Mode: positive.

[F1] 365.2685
m/z=81.0700, I=3 (C6H9+)
m/z=91.0543, I=1
m/z=93.0699, I=2 (C7H9+)
m/z=95.0855, I=3 (C7H11+)
m/z=107.0853, I=3 (C8H11+)
m/z=109.0649, I=1
m/z=111.0440, I=3 (C6H7O2+)
m/z=119.0856, I=2 (C9H11+)
m/z=135.0800, I=1
m/z=135.1166, I=2 (C10H15+)
m/z=141.1269, I=2 (C9H17O+)
m/z=145.1012, I=2 (C11H13+)
m/z=147.1163, I=1
m/z=157.1014, I=1
m/z=165.0913, I=1
m/z=179.1424, I=1
m/z=305.2466, I=6 (C20H33O2+ (C2H4O2 lost))
m/z=319.2634, I=3 (C21H35O2+ (CH2O2 lost))
m/z=329.2462, I=1
m/z=329.9309, I=1
m/z=347.2581, I=41 (C22H35O3+ (H2O lost))
m/z=365.2685, I=100 (precursor)
C22H37O4+; most likely C22H36O4 as [M+H]+. No structure assigned. Confidence 0.76. Retention time: 5.3 min.

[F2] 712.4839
m/z=75.0443, I=26 (C3H7O2+)
m/z=83.0857, I=4
m/z=85.0285, I=61 (C4H5O2+)
m/z=85.1012, I=3
m/z=91.0389, I=62 (C3H7O3+)
m/z=93.0546, I=100 (C3H9O3+)
m/z=97.0284, I=34 (C5H5O2+)
m/z=97.1011, I=5 (C7H13+)
m/z=99.0440, I=3
m/z=103.0390, I=3
m/z=109.0284, I=2
m/z=111.1172, I=5 (C8H15+)
m/z=115.0391, I=4 (C5H7O3+)
m/z=125.1324, I=1
m/z=127.0389, I=44 (C6H7O3+)
m/z=129.0546, I=2
m/z=145.0495, I=72 (C6H9O4+)
m/z=163.0600, I=96 (C6H11O5+)
m/z=171.0654, I=2
m/z=255.1073, I=33 (C9H19O8+)
m/z=291.1295, I=1
m/z=448.3488, I=1
C35H70NO13+; most likely C35H66O13 as [M+NH4]+. No structure assigned. Confidence 0.99. Retention time: 5.5 min.

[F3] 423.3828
m/z=79.0545, I=20 (C6H7+)
m/z=81.0700, I=100 (C6H9+)
m/z=83.0856, I=28 (C6H11+)
m/z=93.0700, I=35 (C7H9+)
m/z=95.0855, I=95 (C7H11+)
m/z=97.1014, I=17 (C7H13+)
m/z=105.0697, I=16 (C8H9+)
m/z=107.0854, I=48 (C8H11+)
m/z=109.1013, I=56 (C8H13+)
m/z=111.1169, I=13 (C8H15+)
m/z=119.0853, I=12 (C9H11+)
m/z=121.1009, I=56
m/z=123.1168, I=24 (C9H15+)
m/z=133.1013, I=13 (C10H13+)
m/z=135.1167, I=89 (C10H15+)
m/z=147.1163, I=15 (C11H15+)
m/z=149.1325, I=57 (C11H17+)
m/z=161.1323, I=19 (C12H17+)
m/z=163.1482, I=16 (C12H19+)
m/z=175.1474, I=12 (C13H19+)
m/z=189.1638, I=14 (C14H21+)
m/z=369.3513, I=29 (C27H45+ (3 H2O lost))
Ion formula C27H51O3+; adduct and structure open. Confidence 0.99. Retention time: 5.5 min.

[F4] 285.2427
m/z=79.0544, I=12 (C6H7+)
m/z=81.0700, I=42 (C6H9+)
m/z=83.0856, I=43 (C6H11+)
m/z=95.0855, I=50 (C7H11+)
m/z=97.1012, I=52 (C7H13+)
m/z=107.0855, I=27 (C8H11+)
m/z=109.1012, I=58 (C8H13+)
m/z=111.1169, I=26 (C8H15+)
m/z=119.0855, I=15 (C9H11+)
m/z=123.1170, I=20 (C9H15+)
m/z=127.1117, I=100
m/z=133.1012, I=25 (C10H13+)
m/z=135.1165, I=14 (C10H15+)
m/z=147.1167, I=20 (C11H15+)
m/z=149.1329, I=12 (C11H17+)
m/z=161.1327, I=17
m/z=175.1478, I=11
m/z=231.2107, I=42 (C17H27+ (3 H2O lost))
m/z=239.2367, I=22
m/z=249.2209, I=28 (C17H29O+ (2 H2O lost))
m/z=267.2320, I=12 (C17H31O2+ (H2O lost))
m/z=285.2426, I=45 (precursor)
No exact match. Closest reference: 16-hydroxypalmitic acid, O=C(O)CCCCCCCCCCCCCCCO ([M+H]+ 273.2424), shifted by +12.0000 (+C). Ion C17H33O3+, neutral C17H32O3. The scaffold is a hypothesis. Retention time: 5.5 min.

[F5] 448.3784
m/z=79.0544, I=1 (C6H7+)
m/z=81.0700, I=7 (C6H9+)
m/z=83.0856, I=3 (C6H11+)
m/z=93.0699, I=3 (C7H9+)
m/z=95.0855, I=11 (C7H11+)
m/z=97.1012, I=1 (C7H13+)
m/z=107.0854, I=2 (C8H11+)
m/z=109.1011, I=5 (C8H13+)
m/z=121.1010, I=2
m/z=123.1166, I=2 (C9H15+)
m/z=124.1120, I=2 (C8H14N+)
m/z=125.0960, I=4 (C8H13O+)
m/z=135.1166, I=2 (C10H15+)
m/z=149.1323, I=2 (C11H17+)
m/z=163.1483, I=1 (C12H19+)
m/z=165.1642, I=1 (C12H21+)
m/z=166.1226, I=1 (C10H16NO+)
m/z=184.1331, I=9 (C10H18NO2+)
m/z=233.2261, I=1 (C17H29+)
m/z=276.1944, I=1
m/z=416.3522, I=12 (C27H46NO2+ (CH4O lost))
m/z=448.3782, I=100 (precursor)
Ion formula C28H50NO3+; adduct and structure open. Confidence 0.96. Retention time: 5.6 min.

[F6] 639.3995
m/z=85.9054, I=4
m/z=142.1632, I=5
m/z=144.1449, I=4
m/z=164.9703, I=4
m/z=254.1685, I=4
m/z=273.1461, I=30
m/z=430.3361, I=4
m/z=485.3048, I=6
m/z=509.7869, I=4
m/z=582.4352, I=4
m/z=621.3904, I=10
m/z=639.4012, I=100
Not annotated. Retention time: 5.6 min.

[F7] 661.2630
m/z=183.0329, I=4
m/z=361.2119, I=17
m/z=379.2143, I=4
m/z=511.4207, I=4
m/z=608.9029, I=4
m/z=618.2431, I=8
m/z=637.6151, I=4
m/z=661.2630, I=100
Not annotated. Retention time: 5.7 min.

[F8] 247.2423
m/z=79.0543, I=11 (C6H7+)
m/z=81.0699, I=21 (C6H9+)
m/z=83.0856, I=7 (C6H11+)
m/z=93.0698, I=23 (C7H9+)
m/z=95.0855, I=29 (C7H11+)
m/z=107.0855, I=23 (C8H11+)
m/z=109.1011, I=18 (C8H13+)
m/z=121.1011, I=37
m/z=123.1166, I=10 (C9H15+)
m/z=124.0871, I=19
m/z=135.1168, I=39 (C10H15+)
m/z=149.1324, I=31 (C11H17+ (C7H14 lost))
m/z=163.1478, I=15 (C12H19+ (C6H12 lost))
m/z=165.1633, I=6 (C12H21+ (C6H10 lost))
m/z=177.1636, I=11 (C13H21+ (C5H10 lost))
m/z=188.0830, I=3
m/z=191.1788, I=9 (C14H23+ (C4H8 lost))
m/z=205.1950, I=4 (C15H25+ (C3H6 lost))
m/z=247.2420, I=100 (precursor)
Ion formula C18H31+; adduct and structure open. Confidence 1.00. Retention time: 5.7 min.

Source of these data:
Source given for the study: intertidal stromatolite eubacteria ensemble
MS platform: Q Exactive
Preparation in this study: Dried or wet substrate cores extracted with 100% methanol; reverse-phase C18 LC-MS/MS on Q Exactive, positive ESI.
Sample metadata: core depth: middle; setting: Middle of pool; method: C18 reverse phase, positive ESI, Q Exactive; material: stromatolite substrate core; extract: methanol (100%); time: day 2
Study: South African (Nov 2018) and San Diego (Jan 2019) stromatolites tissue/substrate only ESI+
